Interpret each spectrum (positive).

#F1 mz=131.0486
strong (>30%): 56.9644 103.0535 [C8H7+ (loss of CO)]
medium (5-30%): 77.0380 [C6H5+ (loss of C3H2O)] 84.9590 85.0835 91.0535 95.0484 105.0440 131.0483 [precursor]
weak (<5%): 57.9344 98.9746 98.9836 116.0614
Call: Composition C9H7O+; not identified further. Estimated probability 1.00. Retention time: 11.0 min.

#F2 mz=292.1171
strong (>30%): 105.0327 [C7H5O+ (loss of C8H13NO4)]
medium (5-30%): 96.0436 [C5H6NO+ (loss of C10H12O4)] 152.0697 [C8H10NO2+ (loss of C7H8O3)] 170.0802 [C8H12NO3+ (loss of C7H6O2)] 292.1174 [precursor]
weak (<5%): 84.9592 95.0483 [C6H7O+ (loss of C9H11NO4)] 124.0751 128.0700
Call: Composition C15H18NO5+; not identified further. Class: Benzene and substituted derivatives. Estimated probability 1.00. Retention time: 11.0 min.

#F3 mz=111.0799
strong (>30%): 55.0538 [C4H7+ (loss of C3H4O)] 111.0797 [precursor]
medium (5-30%): 55.0175 [C3H3O+ (loss of C4H8)] 56.9644 65.0381 [C5H5+ (loss of C2H6O)] 67.0538 [C5H7+ (loss of C2H4O)] 69.0329 [C4H5O+ (loss of C3H6)] 82.0519 83.0485 [C5H7O+ (loss of C2H4)] 83.0597 83.0849 [C6H11+ (loss of CO)] 91.0535 93.0692 [C7H9+ (loss of H2O)] 95.0484 [C6H7O+ (loss of CH4)]
Call: Composition C7H11O+; not identified further. Estimated probability 0.93. Retention time: 11.2 min.

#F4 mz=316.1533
strong (>30%): 131.0482 [C9H7O+ (loss of C9H15NO3)] 168.1009 [C9H14NO2+ (loss of C9H8O2)] 186.1116 [C9H16NO3+ (loss of C9H6O)]
medium (5-30%): 84.9589 103.0535 [C8H7+] 302.0574 316.1532 [precursor]
weak (<5%): 65.0753 72.0681 82.0645 [C5H8N+] 119.0478 [C8H7O+ (loss of C10H15NO3)] 212.9664
Call: Composition C18H22NO4+; not identified further. Class: Cinnamic acids and derivatives. Estimated probability 1.00. Retention time: 11.2 min.

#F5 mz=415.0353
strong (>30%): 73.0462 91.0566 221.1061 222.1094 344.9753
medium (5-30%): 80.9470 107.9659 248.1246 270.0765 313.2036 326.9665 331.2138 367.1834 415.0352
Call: Unknown. Retention time: 11.2 min.

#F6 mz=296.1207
strong (>30%): 84.9592 210.0364 [C13H8NS+ (*C1=Nc2ccccc2Sc2ccccc21)] 253.0786 [C15H13N2S+ (loss of C2H5N)] 296.1208 [precursor]
medium (5-30%): 56.9645 70.0647 [C4H8N+] 221.1065 [C15H13N2+ (loss of C2H5NS)] 227.0629 [C13H11N2S+ (loss of C4H7N)] 267.9284 279.0936 [C17H15N2S+ (loss of NH3)]
weak (<5%): 102.9696 158.9271 176.9375 249.9178
Call: [M+H]+ of C17H17N3S: c1ccc2c(c1)N=C(N1CCNCC1)c1ccccc1S2. Estimated probability 0.96. Retention time: 11.0 min.
Candidates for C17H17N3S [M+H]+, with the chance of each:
- c1ccc2c(c1)N=C(N1CCNCC1)c1ccccc1S2: 0.96
- none of these: 0.04

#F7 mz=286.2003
strong (>30%): 85.0275 [C4H5O2+] 86.0309
medium (5-30%): 60.0802 [C3H10N+] 228.1300
Call: Level 3: CAR 8:1 | C15H27NO4 | [M+H]+. Double-bond position and branching are not determined. Retention time: 11.2 min.

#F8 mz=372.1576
strong (>30%): 148.0501 [C7H6N3O+ (*Cn1nc2ccccn2c1=O)] 176.0813 [C9H10N3O+ (*CCCn1nc2ccccn2c1=O)] 372.1576 [precursor]
medium (5-30%): 148.0864 [C8H10N3+]
Call: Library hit: Trazodone; C19H22ClN5O; [M+H]+; O=c1n(CCCN2CCN(c3cccc(Cl)c3)CC2)nc2ccccn12. Retention time: 11.0 min.

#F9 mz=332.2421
strong (>30%): 85.0277 [C4H5O2+]
medium (5-30%): 57.0695 [C4H9+] 60.0803 [C3H10N+] 135.1159 [C10H15+ (loss of C7H19NO5)] 153.1269 [C10H17O+ (loss of C7H17NO4)] 255.1578 [C14H23O4+ (loss of C3H11NO)] 332.2419 [precursor]
weak (<5%): 57.0329 71.0849 84.9593 87.9118 144.1013 [C7H14NO2+ (loss of C10H20O3)] 278.7515
Call: Level 3: CAR 10:0;O | C17H33NO5 | [M+H]+. Retention time: 11.0 min.

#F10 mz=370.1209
strong (>30%): 221.1064 [C15H13N2+ (loss of C4H7NO3S)] 322.1538 [C19H20N3O2+ (loss of OS)]
medium (5-30%): 84.0803 [C5H10N+] 247.1220 [C17H15N2+ (loss of C2H5NO3S)] 269.0732 [C15H13N2OS+ (loss of C4H7NO2)] 370.1207 [precursor]
weak (<5%): 324.1152 [C18H18N3OS+ (loss of CH2O2)]
Call: Likely formula C19H19N3O3S ([M+H]+, ion C19H20N3O3S+). Class: Benzothiazepines. Estimated probability 0.98. Retention time: 11.2 min.
Candidates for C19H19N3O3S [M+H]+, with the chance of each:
- O=C(O)CN1CCN(C2=Nc3ccccc3S(=O)c3ccccc32)CC1 (in silico): 0.22
- none of these: 0.78

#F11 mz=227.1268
strong (>30%): 85.0277 [C4H5O2+ (loss of C8H14O2)]
medium (5-30%): 55.0539 [C4H7+ (loss of C8H12O4)] 56.9644 57.0332 [C3H5O+ (loss of C9H14O3)] 69.0695 [C5H9+ (loss of C7H10O4)] 84.9590 181.0336 195.0492 199.0445 210.0371 213.0602
weak (<5%): 67.0536 [C5H7+ (loss of C7H12O4)] 71.0850 97.1003 [C7H13+ (loss of C5H6O4)]
Call: Composition C12H19O4+; not identified further. Estimated probability 0.98. Retention time: 11.2 min.

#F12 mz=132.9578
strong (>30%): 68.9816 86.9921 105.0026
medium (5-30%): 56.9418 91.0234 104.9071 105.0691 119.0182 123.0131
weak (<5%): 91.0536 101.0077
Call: Not annotated. Retention time: 11.1 min.

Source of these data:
Source: Homo sapiens
Mass spectrometer: Orbitrap Fusion Lumos
Preparation in this study: Plasma protein precipitation with cold ethanol, reconstituted; Vanquish UPLC, Acquity HSS T3 C18 column, 350 uL/min, 45 C; Orbitrap Fusion Lumos, positive mode.
Sample: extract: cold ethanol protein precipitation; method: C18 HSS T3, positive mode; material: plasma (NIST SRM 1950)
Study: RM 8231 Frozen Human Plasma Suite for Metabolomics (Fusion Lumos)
